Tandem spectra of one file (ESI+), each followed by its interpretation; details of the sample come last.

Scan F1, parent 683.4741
    542.455;100 [C33H61NNaO3+]
    164.008;41 [C2H8NNaO4P+]
    120.966;31
    543.459;17
    90.977;8
    59.050;8 [C3H7O+]
Annotation?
Ion C35H69N2NaO7P+, likely [M+Na]+ of C35H69N2O7P; structure open. Likely class: Organic phosphoric acids and derivatives. tR 54.3 min.

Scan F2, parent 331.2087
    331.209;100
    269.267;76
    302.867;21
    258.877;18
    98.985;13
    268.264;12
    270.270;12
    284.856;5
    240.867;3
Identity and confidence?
Unassigned. tR 54.3 min.

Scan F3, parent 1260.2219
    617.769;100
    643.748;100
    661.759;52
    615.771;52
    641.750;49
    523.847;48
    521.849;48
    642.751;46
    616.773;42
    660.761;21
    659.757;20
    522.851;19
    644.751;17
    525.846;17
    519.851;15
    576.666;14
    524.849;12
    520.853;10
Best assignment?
Not annotated. tR 54.4 min.

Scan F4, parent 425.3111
    59.050;100 [C3H7O+]
    117.091;21 [C6H13O2+]
    101.060;14 [C5H9O2+]
    365.194;9
    57.034;8 [C3H5O+]
    411.258;7
    86.097;4
What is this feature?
PPG (7), CC(O)COC(C)COC(C)COC(C)COC(C)COC(C)COC(C)CO or a close isomer (C21H44O8, [M+H]+). Likely class: Organooxygen compounds. tR 54.4 min.
Chance of each structure for C21H44O8 [M+H]+: PPG (7), CC(O)COC(C)COC(C)COC(C)COC(C)COC(C)COC(C)CO (48%); none of these (52%)

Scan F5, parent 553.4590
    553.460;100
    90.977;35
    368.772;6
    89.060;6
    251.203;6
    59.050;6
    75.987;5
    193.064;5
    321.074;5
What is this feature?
No confident match or formula. tR 54.4 min.

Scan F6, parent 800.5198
    146.982;100 [C2H5NaO4P+]
    617.455;86
    86.097;50 [C5H12N+]
    618.454;14
    184.073;6
    463.221;6
    595.472;5
    335.258;4 [C21H35O3+]
    57.070;4 [C4H9+]
Identity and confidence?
Ion C44H76NNaO8P+, likely [M+Na]+ of C44H76NO8P; structure open. Likely class: Glycerophospholipids. tR 54.4 min.

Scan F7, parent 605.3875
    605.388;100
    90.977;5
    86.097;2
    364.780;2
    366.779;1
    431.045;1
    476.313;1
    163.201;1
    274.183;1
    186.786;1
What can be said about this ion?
Not annotated. tR 54.4 min.

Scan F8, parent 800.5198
    146.982;100 [C2H5NaO4P+]
    617.455;76
    86.097;46 [C5H12N+]
    618.454;17
    184.073;7
    463.224;6 [C23H37NaO6P+]
    121.101;5 [C9H13+]
    93.070;5 [C7H9+]
    59.050;4 [C3H7O+]
    475.149;4
Identity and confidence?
Ion C44H76NNaO8P+, likely [M+Na]+ of C44H76NO8P; structure open. Likely class: Glycerophospholipids. tR 54.5 min.

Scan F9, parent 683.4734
    542.455;100 [C33H61NNaO3+]
    164.008;44 [C2H8NNaO4P+]
    120.966;27
    543.455;16
    59.050;8 [C3H7O+]
    560.465;6 [C33H63NNaO4+]
    90.977;4
What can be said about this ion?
Ion C35H69N2NaO7P+, likely [M+Na]+ of C35H69N2O7P; structure open. tR 54.5 min.

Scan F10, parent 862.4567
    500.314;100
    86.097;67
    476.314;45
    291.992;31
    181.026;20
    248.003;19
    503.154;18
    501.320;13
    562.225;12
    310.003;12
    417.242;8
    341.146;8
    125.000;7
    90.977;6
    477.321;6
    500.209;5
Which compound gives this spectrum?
No confident match or formula. tR 54.6 min.

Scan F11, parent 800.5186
    146.982;100 [C2H5NaO4P+]
    617.453;87 [C32H67NaO7P+]
    86.097;49 [C5H12N+]
    618.457;21
    184.074;12
    90.977;9
    121.102;6 [C9H13+]
    463.222;6
    59.050;5 [C3H7O+]
    95.086;5 [C7H11+]
    71.074;5
Best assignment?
Ion C44H76NNaO8P+, likely [M+Na]+ of C44H76NO8P; structure open. Likely class: Glycerophospholipids. tR 54.6 min.

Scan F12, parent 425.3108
    59.050;100 [C3H7O+]
    117.091;19 [C6H13O2+]
    101.060;17 [C5H9O2+]
    57.034;8 [C3H5O+]
    365.192;6
    411.258;6
What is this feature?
PPG (7), CC(O)COC(C)COC(C)COC(C)COC(C)COC(C)COC(C)CO or a close isomer (C21H44O8, [M+H]+). Likely class: Organooxygen compounds. tR 54.6 min.
Chance of each structure for C21H44O8 [M+H]+: PPG (7), CC(O)COC(C)COC(C)COC(C)COC(C)COC(C)COC(C)CO (48%); none of these (52%)

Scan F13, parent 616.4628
    59.050;100 [C3H7O+]
    117.091;27 [C6H13O2+]
    89.060;19 [C4H9O2+]
    57.034;11 [C3H5O+]
    90.977;6
    87.044;4 [C4H7O2+]
    115.075;4 [C6H11O2+]
    71.086;4 [C5H11+]
Which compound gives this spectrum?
PPG (10), CC(O)COC(C)COC(C)COC(C)COC(C)COC(C)COC(C)COC(C)COC(C)COC(C)CO or a close isomer (C30H62O11, [M+NH4]+). tR 54.7 min.
Chance of each structure for C30H62O11 [M+NH4]+: PPG (10), CC(O)COC(C)COC(C)COC(C)COC(C)COC(C)COC(C)COC(C)COC(C)COC(C)CO (29%); none of these (71%)

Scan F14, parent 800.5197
    146.982;100 [C2H5NaO4P+]
    617.455;86
    86.097;51 [C5H12N+]
    618.455;16
    184.074;13
    59.050;11 [C3H7O+]
    90.977;7
    93.070;5 [C7H9+]
    121.101;5 [C9H13+]
    463.223;4 [C23H37NaO6P+]
    335.260;4 [C21H35O3+]
Best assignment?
Ion C44H76NNaO8P+, likely [M+Na]+ of C44H76NO8P; structure open. Likely class: Glycerophospholipids. tR 54.7 min.

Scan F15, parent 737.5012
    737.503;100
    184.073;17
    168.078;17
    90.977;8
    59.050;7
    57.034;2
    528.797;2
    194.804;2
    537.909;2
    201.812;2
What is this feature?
No confident match or formula. tR 54.7 min.

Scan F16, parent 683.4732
    542.454;100 [C33H61NNaO3+]
    164.008;41 [C2H8NNaO4P+]
    120.966;29
    543.461;10
    59.050;8 [C3H7O+]
    90.977;6
Best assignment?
Ion C35H69N2NaO7P+, likely [M+Na]+ of C35H69N2O7P; structure open. Likely class: Organic phosphoric acids and derivatives. tR 54.7 min.

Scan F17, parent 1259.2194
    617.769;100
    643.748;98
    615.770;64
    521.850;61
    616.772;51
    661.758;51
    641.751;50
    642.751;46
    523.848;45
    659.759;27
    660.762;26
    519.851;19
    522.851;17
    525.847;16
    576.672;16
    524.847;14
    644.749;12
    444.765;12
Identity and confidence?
Unknown. tR 54.7 min.

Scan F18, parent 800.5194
    146.982;100 [C2H5NaO4P+]
    617.454;87
    86.097;63 [C5H12N+]
    618.458;19
    184.073;16
    595.472;7
    90.977;6
    335.257;5 [C19H36NaO3+]
    59.050;4 [C3H7O+]
    500.313;4 [C24H48NNaO6P+]
    95.086;4 [C7H11+]
    107.087;4 [C8H11+]
Best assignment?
Ion C44H76NNaO8P+, likely [M+Na]+ of C44H76NO8P; structure open. Likely class: Glycerophospholipids. tR 54.8 min.

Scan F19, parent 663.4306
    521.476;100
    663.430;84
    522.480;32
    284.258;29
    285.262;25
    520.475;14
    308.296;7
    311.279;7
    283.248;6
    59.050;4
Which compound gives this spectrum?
Unknown. tR 54.8 min.

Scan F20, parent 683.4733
    542.455;100 [C33H61NNaO3+]
    164.008;39 [C2H8NNaO4P+]
    120.966;27
    543.458;16
    90.977;7
What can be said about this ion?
Ion C35H69N2NaO7P+, likely [M+Na]+ of C35H69N2O7P; structure open. Likely class: Organic phosphoric acids and derivatives. tR 54.8 min.

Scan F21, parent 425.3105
    59.050;100 [C3H7O+]
    117.091;21 [C6H13O2+]
    101.060;16 [C5H9O2+]
    57.034;10 [C3H5O+]
    365.194;8
    411.258;7
    89.060;4 [C4H9O2+]
    266.249;4
Which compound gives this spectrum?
PPG (7), CC(O)COC(C)COC(C)COC(C)COC(C)COC(C)COC(C)CO or a close isomer (C21H44O8, [M+H]+). Likely class: Organooxygen compounds. tR 54.9 min.
Chance of each structure for C21H44O8 [M+H]+: PPG (7), CC(O)COC(C)COC(C)COC(C)COC(C)COC(C)COC(C)CO (48%); none of these (52%)

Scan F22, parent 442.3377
    59.050;100 [C3H7O+]
    117.091;35 [C6H13O2+]
    90.977;23
    57.034;9 [C3H5O+]
    175.133;8 [C9H19O3+]
    139.016;7
    287.202;5
    81.070;5 [C6H9+]
    98.985;4
    86.097;4
    343.173;4
What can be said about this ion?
PPG (7), CC(O)COC(C)COC(C)COC(C)COC(C)COC(C)COC(C)CO or a close isomer (C21H44O8, [M+NH4]+). Likely class: Organooxygen compounds. tR 54.9 min.
Chance of each structure for C21H44O8 [M+NH4]+: PPG (7), CC(O)COC(C)COC(C)COC(C)COC(C)COC(C)COC(C)CO (33%); CC(O)COCC(C)OCC(C)OCC(C)OCC(C)OCC(C)OCC(C)O (6%); none of these (61%)

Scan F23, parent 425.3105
    59.050;100 [C3H7O+]
    117.091;20 [C6H13O2+]
    101.060;13 [C5H9O2+]
    57.034;8 [C3H5O+]
    365.193;7
    411.259;6
    69.071;4 [C5H9+]
What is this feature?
PPG (7), CC(O)COC(C)COC(C)COC(C)COC(C)COC(C)COC(C)CO or a close isomer (C21H44O8, [M+H]+). Likely class: Organooxygen compounds. tR 55.0 min.
Chance of each structure for C21H44O8 [M+H]+: PPG (7), CC(O)COC(C)COC(C)COC(C)COC(C)COC(C)COC(C)CO (48%); none of these (52%)

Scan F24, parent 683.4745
    542.455;100 [C33H61NNaO3+]
    164.008;40 [C2H8NNaO4P+]
    120.967;29
    543.456;13
    59.050;4 [C3H7O+]
Best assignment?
Ion C35H69N2NaO7P+, likely [M+Na]+ of C35H69N2O7P; structure open. Likely class: Organic phosphoric acids and derivatives. tR 55.1 min.

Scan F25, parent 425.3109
    59.050;100 [C3H7O+]
    117.091;20 [C6H13O2+]
    101.060;15 [C5H9O2+]
    365.193;8
    57.034;7 [C3H5O+]
    411.258;6
Identity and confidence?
PPG (7), CC(O)COC(C)COC(C)COC(C)COC(C)COC(C)COC(C)CO or a close isomer (C21H44O8, [M+H]+). tR 55.2 min.
Chance of each structure for C21H44O8 [M+H]+: PPG (7), CC(O)COC(C)COC(C)COC(C)COC(C)COC(C)COC(C)CO (48%); none of these (52%)

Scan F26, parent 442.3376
    59.050;100 [C3H7O+]
    117.091;39 [C6H13O2+]
    90.977;25
    57.034;8 [C3H5O+]
    139.015;8
    81.070;7 [C6H9+]
    67.057;7
    175.133;6 [C9H19O3+]
    115.076;6 [C6H11O2+]
    98.984;5
    220.934;5
    95.086;5 [C7H11+]
    315.130;4
    287.200;4
What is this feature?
PPG (7), CC(O)COC(C)COC(C)COC(C)COC(C)COC(C)COC(C)CO or a close isomer (C21H44O8, [M+NH4]+). Likely class: Organooxygen compounds. tR 55.2 min.
Chance of each structure for C21H44O8 [M+NH4]+: PPG (7), CC(O)COC(C)COC(C)COC(C)COC(C)COC(C)COC(C)CO (33%); CC(O)COCC(C)OCC(C)OCC(C)OCC(C)OCC(C)OCC(C)O (6%); none of these (61%)

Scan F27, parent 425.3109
    59.050;100 [C3H7O+]
    117.091;22 [C6H13O2+]
    101.060;15 [C5H9O2+]
    57.034;8 [C3H5O+]
    365.194;6
    411.258;6
    86.097;4
    57.071;4 [C4H9+]
    89.060;4 [C4H9O2+]
Which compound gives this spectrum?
PPG (7), CC(O)COC(C)COC(C)COC(C)COC(C)COC(C)COC(C)CO or a close isomer (C21H44O8, [M+H]+). Likely class: Organooxygen compounds. tR 55.3 min.
Chance of each structure for C21H44O8 [M+H]+: PPG (7), CC(O)COC(C)COC(C)COC(C)COC(C)COC(C)COC(C)CO (48%); none of these (52%)

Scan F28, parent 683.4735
    542.455;100 [C33H61NNaO3+]
    164.008;40 [C2H8NNaO4P+]
    120.966;33
    543.455;14
    90.977;9
    59.050;7 [C3H7O+]
    359.028;7
Which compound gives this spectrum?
Ion C35H69N2NaO7P+, likely [M+Na]+ of C35H69N2O7P; structure open. tR 55.3 min.

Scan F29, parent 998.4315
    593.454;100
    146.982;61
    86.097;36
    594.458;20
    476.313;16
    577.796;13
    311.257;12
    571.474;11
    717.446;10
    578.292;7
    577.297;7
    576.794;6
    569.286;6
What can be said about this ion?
Unassigned. tR 55.3 min.

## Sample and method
Organism or sample type: Bathymodiolus brooksi
Mass spectrometer: Q Exactive
Preparation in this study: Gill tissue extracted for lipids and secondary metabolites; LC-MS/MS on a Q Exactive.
Material: gill tissue
Dataset: Bathymodiolus comp
Accession: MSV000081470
